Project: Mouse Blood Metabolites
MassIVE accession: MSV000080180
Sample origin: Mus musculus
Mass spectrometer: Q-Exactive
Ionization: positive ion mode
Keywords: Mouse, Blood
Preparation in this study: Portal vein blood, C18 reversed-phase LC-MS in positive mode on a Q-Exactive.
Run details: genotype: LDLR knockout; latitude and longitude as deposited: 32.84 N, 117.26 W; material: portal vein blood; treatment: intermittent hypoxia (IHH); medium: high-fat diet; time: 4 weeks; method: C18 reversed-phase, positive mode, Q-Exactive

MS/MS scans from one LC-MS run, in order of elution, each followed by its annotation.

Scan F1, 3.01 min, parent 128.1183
strong (>30%): 70.065 [C4H8N+ (C2H6N2 lost)] 111.092 [C6H11N2+ (NH3 lost)]
medium (5-30%): 58.066 [C3H8N+ (C3H6N2 lost)] 59.061 [C2H7N2+ (C4H7N lost)] 72.081 [C4H10N+ (C2H4N2 lost)] 82.065 [C5H8N+ (CH6N2 lost)] 83.060 [C4H7N2+ (C2H7N lost)] 84.044 84.081 [C5H10N+ (CH4N2 lost)] 85.076 [C4H9N2+ (C2H5N lost)] 86.060 87.092 [C4H11N2+ (C2H3N lost)] 110.060 112.095 113.071 128.118 [precursor]
weak (<5%): 55.055 [C4H7+ (C2H7N3 lost)] 68.050 [C4H6N+ (C2H8N2 lost)]
What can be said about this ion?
The ion is C6H14N3+. (p = 1.00).
Candidates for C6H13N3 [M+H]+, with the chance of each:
  2-(2-methyl-4,5-dihydroimidazol-1-yl)ethanamine, CC1=NCCN1CCN: 0.10
  not listed: 0.90

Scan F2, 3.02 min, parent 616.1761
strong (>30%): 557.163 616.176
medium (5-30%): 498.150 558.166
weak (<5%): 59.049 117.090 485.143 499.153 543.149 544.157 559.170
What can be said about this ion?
No confident match or formula.

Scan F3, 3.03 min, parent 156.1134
strong (>30%): 70.065 [C4H8N+ (C3H6N2O lost)] 72.081 [C4H10N+ (C3H4N2O lost)] 97.076 [C5H9N2+ (C2H5NO lost)] 98.096 [C6H12N+ (CH2N2O lost)] 110.071 [C5H8N3+ (C2H6O lost)] 111.092 [C6H11N2+ (CH3NO lost)] 112.076 [C6H10NO+ (CH4N2 lost)] 112.087 [C5H10N3+ (C2H4O lost)] 112.112 113.107 [C6H13N2+ (HNCO lost)] 114.103 [C5H12N3+ (C2H2O lost)] 140.083
medium (5-30%): 86.096 [C5H12N+ (C2H2N2O lost)] 87.055 [C3H7N2O+ (C4H7N lost)] 96.081 [C6H10N+ (CH4N2O lost)] 114.056 114.066 [C4H8N3O+ (C3H6 lost)] 139.123
Best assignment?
The ion is C7H14N3O+. (p = 0.97)

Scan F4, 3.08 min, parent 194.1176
strong (>30%): 135.044 [C8H7O2+ (C3H9N lost)] 194.118 [precursor]
medium (5-30%): 58.066 [C3H8N+ (C8H8O2 lost)] 109.959 113.964 131.974 136.049 162.055
weak (<5%): 81.070 [C6H9+ (C5H7NO2 lost)] 89.060 107.050 [C7H7O+ (C4H9NO lost)] 108.962 123.118 149.061 149.962 153.950 171.961 172.980
What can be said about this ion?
The ion is C11H16NO2+. (p = 0.92).
Candidates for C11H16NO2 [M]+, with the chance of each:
  (4-carboxyphenyl)methyl-trimethylazanium, C[N+](C)(C)Cc1ccc(C(=O)O)cc1: 0.22
  (3-carboxyphenyl)methyl-trimethylazanium, C[N+](C)(C)Cc1cccc(C(=O)O)c1: 0.06
  not listed: 0.72

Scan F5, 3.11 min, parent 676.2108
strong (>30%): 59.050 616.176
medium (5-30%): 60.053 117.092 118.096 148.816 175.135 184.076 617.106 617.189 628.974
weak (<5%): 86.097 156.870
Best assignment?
Not annotated.

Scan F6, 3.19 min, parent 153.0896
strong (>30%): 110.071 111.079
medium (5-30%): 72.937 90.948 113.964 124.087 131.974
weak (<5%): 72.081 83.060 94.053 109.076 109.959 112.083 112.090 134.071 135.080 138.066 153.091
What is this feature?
No confident match or formula.

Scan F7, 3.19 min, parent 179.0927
strong (>30%): 137.082 [C6H9N4+ (C2H2O lost)]
medium (5-30%): 95.060 [C5H7N2+ (C3H4N2O lost)] 119.049 138.086 179.093 [precursor]
weak (<5%): 58.066 68.050 69.045 91.054 96.056 96.064 97.040 110.071 111.969 116.972 120.056 [C6H6N3+ (C2H5NO lost)] 155.974 161.082
Which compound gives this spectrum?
The ion is C8H11N4O+. (p = 1.00)

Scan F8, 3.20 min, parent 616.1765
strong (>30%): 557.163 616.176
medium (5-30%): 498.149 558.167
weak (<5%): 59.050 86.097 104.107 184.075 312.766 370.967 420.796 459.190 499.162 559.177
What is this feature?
Unknown.

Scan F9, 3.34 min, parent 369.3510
strong (>30%): 81.070 [C6H9+] 95.086 [C7H11+] 109.101 [C8H13+] 135.117 [C10H15+] 147.117 [C11H15+] 161.132 [C12H17+] 369.351 [precursor]
medium (5-30%): 69.070 [C5H9+] 71.086 [C5H11+] 83.086 [C6H11+] 97.101 [C7H13+] 107.086 [C8H11+] 121.101 [C9H13+] 123.117 [C9H15+] 133.101 [C10H13+] 149.133 [C11H17+] 175.148 [C13H19+ (C14H26 lost)] 215.180 [C16H23+ (C11H22 lost)]
Which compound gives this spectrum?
The ion is C27H45+. Class: Steroids and steroid derivatives. (p = 1.00)

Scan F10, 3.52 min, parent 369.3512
strong (>30%): 81.070 [C6H9+] 83.086 [C6H11+] 95.085 [C7H11+] 109.101 [C8H13+] 135.117 [C10H15+] 147.117 [C11H15+] 149.133 [C11H17+] 161.132 [C12H17+] 175.148 [C13H19+ (C14H26 lost)] 369.351 [precursor]
medium (5-30%): 69.070 [C5H9+] 93.070 [C7H9+] 97.101 [C7H13+] 105.070 [C8H9+] 107.086 [C8H11+] 121.101 [C9H13+] 123.117 [C9H15+] 133.103
What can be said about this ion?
The ion is C27H45+. Class: Steroids and steroid derivatives. (p = 1.00)

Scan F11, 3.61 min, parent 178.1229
strong (>30%): 119.049 [C8H7O+ (C3H9N lost)] 178.123 [precursor]
medium (5-30%): 58.066 [C3H8N+ (C8H8O lost)] 88.021 91.054 [C7H7+ (C4H9NO lost)] 155.975
weak (<5%): 92.058 105.071 119.087 120.054 121.066 132.960 133.103 137.083 138.136 141.960 149.013 161.097
Annotation?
The ion is C11H16NO+. (p = 1.00).
Candidates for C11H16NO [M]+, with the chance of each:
  (3-formylphenyl)methyl-trimethylazanium, C[N+](C)(C)Cc1cccc(C=O)c1: 0.34
  (2-formylphenyl)methyl-trimethylazanium, C[N+](C)(C)Cc1ccccc1C=O: 0.27
  trimethyl(phenacyl)azanium, C[N+](C)(C)CC(=O)c1ccccc1: 0.16
  (4-formylphenyl)methyl-trimethylazanium, C[N+](C)(C)Cc1ccc(C=O)cc1: 0.04
  not listed: 0.19

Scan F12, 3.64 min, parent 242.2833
strong (>30%): 57.070 [C4H9+ (C12H27N lost)] 71.086 [C5H11+ (C11H25N lost)] 242.284 [precursor]
medium (5-30%): 85.101 [C6H13+ (C10H23N lost)]
weak (<5%): 55.055 58.074 69.070 72.089 86.104 99.117
Annotation?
The ion is C16H36N+. Class: Organonitrogen compounds. (p = 1.00)

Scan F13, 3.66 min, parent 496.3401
strong (>30%): 104.107 [C5H14NO+] 184.073 [C5H15NO4P+]
medium (5-30%): 60.081 [C3H10N+] 86.096 [C5H12N+] 105.110 125.000 [C2H6O4P+] 185.077 496.340 [precursor]
weak (<5%): 87.100 258.110 313.273 478.329 [C24H49NO6P+ (H2O lost)] 479.333
Annotation?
lysophosphatidylcholine; LPC 16:0; C24H50NO7P; [M+H]+. Branching and the place of the chain on the backbone are not determined.

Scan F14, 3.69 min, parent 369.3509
strong (>30%): 81.070 [C6H9+] 95.085 [C7H11+] 109.101 [C8H13+] 135.117 [C10H15+] 147.117 [C11H15+] 161.132 [C12H17+] 369.352 [precursor]
medium (5-30%): 69.070 [C5H9+] 71.086 [C5H11+] 83.086 [C6H11+] 97.101 [C7H13+] 107.086 [C8H11+] 121.101 [C9H13+] 123.117 [C9H15+] 133.101 [C10H13+] 149.133 [C11H17+] 175.148 [C13H19+ (C14H26 lost)] 243.211 [C18H27+ (C9H18 lost)]
What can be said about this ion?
The ion is C27H45+. Class: Steroids and steroid derivatives. (p = 1.00)

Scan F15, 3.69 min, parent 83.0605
strong (>30%): 56.050 [C3H6N+ (HCN lost)] 83.060 [precursor]
medium (5-30%): 55.055 56.965 60.958 71.029 74.097
weak (<5%): 57.034 58.961 72.029 75.044 77.008 77.018
What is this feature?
Likely formula C4H6N2 ([M+H]+, ion C4H7N2+). (p = 0.94).
Candidates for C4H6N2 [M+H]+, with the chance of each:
  Fomepizole, Cc1cn[nH]c1: 0.48
  4-methylimidazole, Cc1cnc[nH]1: 0.06
  not listed: 0.46

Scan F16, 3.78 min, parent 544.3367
strong (>30%): 104.107 [C5H14NO+] 184.073
medium (5-30%): 86.096 [C5H12N+] 146.982 [C2H5NaO4P+] 485.264 [C23H43NaO7P+ (C3H9N lost)] 486.267
weak (<5%): 60.081 95.085 [C7H11+] 105.110 125.000 339.289 528.345 544.338 [precursor]
Annotation?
Tentative: LPC 18:1 (C26H52NO7P, [M+Na]+). Compound class: lysophosphatidylcholine.

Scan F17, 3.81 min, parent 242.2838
strong (>30%): 57.070 [C4H9+ (C12H27N lost)] 71.086 [C5H11+ (C11H25N lost)] 242.284 [precursor]
medium (5-30%): 83.086 [C6H11+ (C10H25N lost)] 85.101 [C6H13+ (C10H23N lost)] 95.085 109.101 165.164 183.175
weak (<5%): 55.055 58.074 67.055 69.071 72.089 81.070 86.105 97.102 123.117
What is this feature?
The ion is C16H36N+. Class: Organonitrogen compounds. (p = 1.00)

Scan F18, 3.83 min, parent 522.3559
strong (>30%): 104.107 [C5H14NO+] 184.073 [C5H15NO4P+]
medium (5-30%): 86.096 [C5H12N+] 105.110 125.000 [C2H6O4P+] 185.077 522.356 [precursor]
weak (<5%): 60.081 [C3H10N+] 339.289 504.345 [C26H51NO6P+ (H2O lost)] 505.348
Identity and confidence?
Fragments are those of a lysophosphatidylcholine. Mass fits LPC 18:1, C26H52NO7P, as [M+H]+. Double-bond position and branching are not determined.

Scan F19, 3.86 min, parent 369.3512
strong (>30%): 81.070 [C6H9+] 83.086 [C6H11+] 95.085 [C7H11+] 109.101 [C8H13+] 135.117 [C10H15+] 147.117 [C11H15+] 161.132 [C12H17+] 175.148 [C13H19+ (C14H26 lost)] 369.351 [precursor]
medium (5-30%): 69.070 [C5H9+] 71.086 [C5H11+] 97.101 [C7H13+] 107.085 [C8H11+] 119.086 [C9H11+] 121.101 [C9H13+] 123.117 [C9H15+] 133.101 [C10H13+] 149.132 [C11H17+]
Identity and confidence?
The ion is C27H45+. Class: Steroids and steroid derivatives. (p = 1.00)

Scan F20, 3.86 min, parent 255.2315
strong (>30%): 55.055 [C4H7+] 57.070 [C4H9+ (C12H22O2 lost)] 69.070 [C5H9+ (C11H22O2 lost)] 71.086 [C5H11+ (C11H20O2 lost)] 81.070 [C6H9+ (C10H22O2 lost)] 83.086 [C6H11+ (C10H20O2 lost)] 85.102 [C6H13+ (C10H18O2 lost)] 93.070 [C7H9+ (C9H22O2 lost)] 95.085 [C7H11+ (C9H20O2 lost)] 97.065 [C6H9O+ (C10H22O lost)] 97.101 [C7H13+ (C9H18O2 lost)] 107.086 [C8H11+ (C8H20O2 lost)] 109.101 [C8H13+ (C8H18O2 lost)] 121.101 [C9H13+ (C7H18O2 lost)] 135.117 [C10H15+ (C6H16O2 lost)] 149.132 163.148 219.211 [C16H27+ (2 H2O lost)]
Identity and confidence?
The ion is C16H31O2+. Class: Fatty Acyls. (p = 1.00)

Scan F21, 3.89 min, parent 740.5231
strong (>30%): 57.070 [C4H9+] 81.070 [C6H9+] 91.054 [C7H7+] 95.085 [C7H11+] 119.087 313.273 [C19H37O3+] 599.503 [C39H67O4+ (C2H8NO4P lost)]
medium (5-30%): 67.055 [C5H7+] 71.086 [C5H11+] 79.054 [C6H7+] 83.086 [C6H11+] 85.101 [C6H13+] 93.071 [C7H9+] 105.071 109.101 [C8H13+] 133.103 314.276 600.506
What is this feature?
The ion is C41H75NO8P+. Class: Glycerophospholipids. (p = 1.00)

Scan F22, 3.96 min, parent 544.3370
strong (>30%): 104.107 [C5H14NO+] 184.073
medium (5-30%): 86.096 [C5H12N+] 146.982 [C2H5NaO4P+] 485.264 [C23H43NaO7P+ (C3H9N lost)] 486.267 544.338 [precursor]
weak (<5%): 60.081 67.055 69.070 81.070 [C6H9+] 88.039 93.070 95.085 [C7H11+] 105.110 125.000 339.289 361.274
What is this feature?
C26H52NO7P, [M+Na]+: LPC 18:1 or an isomer (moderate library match). The chain is known only by its carbons and double bonds. Belongs to lysophosphatidylcholine.

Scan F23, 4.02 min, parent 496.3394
strong (>30%): 104.107 [C5H14NO+] 184.073 [C5H15NO4P+]
medium (5-30%): 60.081 [C3H10N+] 86.096 [C5H12N+] 125.000 [C2H6O4P+] 185.077 496.338 [precursor]
weak (<5%): 87.100 105.110 313.273 478.329 [C24H49NO6P+ (H2O lost)] 479.333
Best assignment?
Level 3: LPC 16:0 | C24H50NO7P | [M+H]+.

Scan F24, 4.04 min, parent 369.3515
strong (>30%): 81.070 [C6H9+] 83.086 [C6H11+] 95.085 [C7H11+] 109.101 [C8H13+] 135.117 [C10H15+] 147.117 [C11H15+] 161.132 [C12H17+] 175.148 [C13H19+ (C14H26 lost)] 369.351 [precursor]
medium (5-30%): 57.070 [C4H9+] 69.070 [C5H9+] 97.101 [C7H13+] 107.086 [C8H11+] 119.086 [C9H11+] 121.101 [C9H13+] 123.117 [C9H15+] 133.101 [C10H13+] 149.133 [C11H17+]
Annotation?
The ion is C27H45+. Class: Steroids and steroid derivatives. (p = 1.00)

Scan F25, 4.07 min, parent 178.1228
strong (>30%): 119.049 [C8H7O+ (C3H9N lost)] 178.123 [precursor]
medium (5-30%): 58.065 [C3H8N+ (C8H8O lost)] 88.022 91.054 [C7H7+ (C4H9NO lost)] 119.086 [C9H11+ (C2H5NO lost)] 120.053 155.975
weak (<5%): 59.074 81.071 92.058 95.086 105.071 116.973 121.067 133.103 137.966 161.098
What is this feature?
The ion is C11H16NO+. (p = 1.00).
Candidates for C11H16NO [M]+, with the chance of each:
  (3-formylphenyl)methyl-trimethylazanium, C[N+](C)(C)Cc1cccc(C=O)c1: 0.34
  (2-formylphenyl)methyl-trimethylazanium, C[N+](C)(C)Cc1ccccc1C=O: 0.27
  trimethyl(phenacyl)azanium, C[N+](C)(C)CC(=O)c1ccccc1: 0.16
  (4-formylphenyl)methyl-trimethylazanium, C[N+](C)(C)Cc1ccc(C=O)cc1: 0.04
  not listed: 0.19

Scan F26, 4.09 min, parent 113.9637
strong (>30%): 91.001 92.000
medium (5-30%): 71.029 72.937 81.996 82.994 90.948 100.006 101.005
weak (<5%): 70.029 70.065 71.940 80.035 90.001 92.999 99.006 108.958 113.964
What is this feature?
Unassigned.

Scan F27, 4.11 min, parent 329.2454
strong (>30%): 81.070 [C6H9+] 93.070 [C7H9+] 95.086 [C7H11+] 117.070 [C9H9+] 119.086 [C9H11+] 131.086 [C10H11+ (C12H22O2 lost)] 133.101 [C10H13+ (C12H20O2 lost)] 145.101 [C11H13+ (C11H20O2 lost)] 159.119 173.133 [C13H17+ (C9H16O2 lost)] 184.073 329.247 [precursor]
medium (5-30%): 67.055 [C5H7+] 91.054 [C7H7+] 105.070 [C8H9+] 107.086 [C8H11+] 121.101 [C9H13+] 135.117 [C10H15+ (C12H18O2 lost)]
Identity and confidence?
Lipid FA 22:6 (C22H32O2, [M+H]+), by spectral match. (fatty acid)

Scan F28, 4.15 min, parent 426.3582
strong (>30%): 85.028 [C4H5O2+] 426.359 [precursor]
medium (5-30%): 60.081 [C3H10N+]
weak (<5%): 57.034 57.070 71.086 81.070 86.032 95.086 97.101 121.101 135.117 144.102 265.253 324.327 367.284
Which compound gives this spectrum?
The ion is C25H48NO4+. Class: Fatty Acyls. (p = 1.00)

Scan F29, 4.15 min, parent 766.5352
strong (>30%): 67.055 [C5H7+] 69.070 [C5H9+] 81.070 [C6H9+] 83.086 [C6H11+] 91.054 [C7H7+] 93.070 [C7H9+] 95.085 [C7H11+] 119.086 [C9H11+] 146.982 184.074 [C5H15NO4P+] 339.289 [C21H39O3+] 625.520 [C41H69O4+ (C2H8NO4P lost)] 626.522
medium (5-30%): 79.054 [C6H7+] 86.097 [C5H12N+] 97.102 [C7H13+] 109.101 [C8H13+] 121.103
Best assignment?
The ion is C43H77NO8P+. Class: Glycerophospholipids. (p = 0.93)
